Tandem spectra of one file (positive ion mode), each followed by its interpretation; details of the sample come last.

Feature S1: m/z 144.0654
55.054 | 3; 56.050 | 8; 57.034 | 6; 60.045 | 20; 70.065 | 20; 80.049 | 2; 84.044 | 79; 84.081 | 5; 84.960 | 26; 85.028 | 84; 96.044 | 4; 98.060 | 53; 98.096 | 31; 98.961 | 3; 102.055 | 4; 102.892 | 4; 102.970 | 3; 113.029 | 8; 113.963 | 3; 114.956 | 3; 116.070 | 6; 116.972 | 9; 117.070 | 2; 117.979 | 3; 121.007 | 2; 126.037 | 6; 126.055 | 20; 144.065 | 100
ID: Composition C6H10NO3+; not identified further. (p = 1.00). tR 7.5 min.
Assigned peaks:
  56.050 = C3H6N+ (loss of C3H4O3)
  57.034 = C3H5O+ (loss of C3H5NO2)
  60.045 = C2H6NO+ (loss of C4H4O2)
  70.065 = C4H8N+ (loss of C2H2O3)
  84.044 = C4H6NO+ (loss of C2H4O2)
  85.028 = C4H5O2+ (loss of C2H5NO)
  96.044 = C5H6NO+ (loss of CH4O2)
  98.060 = C5H8NO+ (loss of CH2O2)
  102.055 = C4H8NO2+ (loss of C2H2O)
  116.070 = C5H10NO2+ (loss of CO)
  126.055 = C6H8NO2+ (loss of H2O)
  144.065 = precursor

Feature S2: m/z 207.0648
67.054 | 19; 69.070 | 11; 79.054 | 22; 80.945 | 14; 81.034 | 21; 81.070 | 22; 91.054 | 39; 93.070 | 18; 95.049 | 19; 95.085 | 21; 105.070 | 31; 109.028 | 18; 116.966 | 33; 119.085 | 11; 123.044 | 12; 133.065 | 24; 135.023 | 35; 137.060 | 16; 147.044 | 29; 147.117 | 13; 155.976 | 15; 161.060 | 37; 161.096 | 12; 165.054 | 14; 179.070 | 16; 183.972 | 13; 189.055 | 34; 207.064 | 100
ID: Composition C11H11O4+; not identified further. (p = 0.99). tR 6.7 min.
Assigned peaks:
  67.054 = C5H7+
  79.054 = C6H7+
  81.034 = C5H5O+
  91.054 = C7H7+
  93.070 = C7H9+
  95.049 = C6H7O+
  105.070 = C8H9+
  109.028 = C6H5O2+ (loss of C5H6O2)
  119.085 = C9H11+ (loss of C2O4)
  123.044 = C7H7O2+ (loss of C4H4O2)
  133.065 = C9H9O+ (loss of C2H2O3)
  137.060 = C8H9O2+ (loss of C3H2O2)
  147.044 = C9H7O2+ (loss of C2H4O2)
  161.060 = C10H9O2+ (loss of CH2O2)
  165.054 = C9H9O3+ (loss of C2H2O)
  179.070 = C10H11O3+ (loss of CO)
  189.055 = C11H9O3+ (loss of H2O)
  207.064 = precursor

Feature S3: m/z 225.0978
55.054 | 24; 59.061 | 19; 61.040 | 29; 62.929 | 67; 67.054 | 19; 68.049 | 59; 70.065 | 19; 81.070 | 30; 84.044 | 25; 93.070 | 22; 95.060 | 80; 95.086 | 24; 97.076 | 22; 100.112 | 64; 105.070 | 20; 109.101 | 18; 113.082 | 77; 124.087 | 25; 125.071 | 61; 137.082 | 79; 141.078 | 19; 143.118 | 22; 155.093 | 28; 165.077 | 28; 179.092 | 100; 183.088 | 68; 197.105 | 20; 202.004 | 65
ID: Ion C9H13N4O3+, likely [M+H]+ of C9H12N4O3; structure open. (p = 0.78). tR 5.3 min.
Assigned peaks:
  55.054 = C4H7+
  59.061 = C2H7N2+
  67.054 = C5H7+
  68.049 = C4H6N+
  70.065 = C4H8N+
  81.070 = C6H9+
  84.044 = C4H6NO+
  93.070 = C7H9+
  95.060 = C5H7N2+
  95.086 = C7H11+
  97.076 = C5H9N2+
  113.082 = C4H9N4+
  124.087 = C6H10N3+
  125.071 = C6H9N2O+
  137.082 = C6H9N4+ (loss of C3H4O3)
  141.078 = C5H9N4O+ (loss of C4H4O2)
  155.093 = C6H11N4O+ (loss of C3H2O2)
  165.077 = C7H9N4O+ (loss of C2H4O2)
  179.092 = C8H11N4O+ (loss of CH2O2)
  183.088 = C7H11N4O2+ (loss of C2H2O)

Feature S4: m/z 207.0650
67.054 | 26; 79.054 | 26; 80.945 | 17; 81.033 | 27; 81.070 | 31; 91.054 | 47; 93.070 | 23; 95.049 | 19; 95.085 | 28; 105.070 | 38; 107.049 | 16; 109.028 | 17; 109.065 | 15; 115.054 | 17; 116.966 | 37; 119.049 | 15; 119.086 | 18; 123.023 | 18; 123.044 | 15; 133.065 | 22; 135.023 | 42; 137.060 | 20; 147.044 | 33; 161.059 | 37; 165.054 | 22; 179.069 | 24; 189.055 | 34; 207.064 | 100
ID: Composition C11H11O4+; not identified further. (p = 0.95). tR 7.0 min.
Assigned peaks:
  67.054 = C5H7+
  79.054 = C6H7+
  81.033 = C5H5O+
  91.054 = C7H7+
  93.070 = C7H9+
  95.049 = C6H7O+
  105.070 = C8H9+
  107.049 = C7H7O+
  109.028 = C6H5O2+ (loss of C5H6O2)
  109.065 = C7H9O+ (loss of C4H2O3)
  115.054 = C9H7+ (loss of C2H4O4)
  119.049 = C8H7O+ (loss of C3H4O3)
  119.086 = C9H11+ (loss of C2O4)
  123.044 = C7H7O2+ (loss of C4H4O2)
  133.065 = C9H9O+ (loss of C2H2O3)
  137.060 = C8H9O2+ (loss of C3H2O2)
  147.044 = C9H7O2+ (loss of C2H4O2)
  161.059 = C10H9O2+ (loss of CH2O2)
  165.054 = C9H9O3+ (loss of C2H2O)
  179.069 = C10H11O3+ (loss of CO)
  189.055 = C11H9O3+ (loss of H2O)
  207.064 = precursor

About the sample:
Species: Mus musculus
Acquired on: Q Exactive
Material: stomach tissue
Method: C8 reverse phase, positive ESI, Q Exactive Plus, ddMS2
Study: Mice GIMap Stomach Positive
Accession: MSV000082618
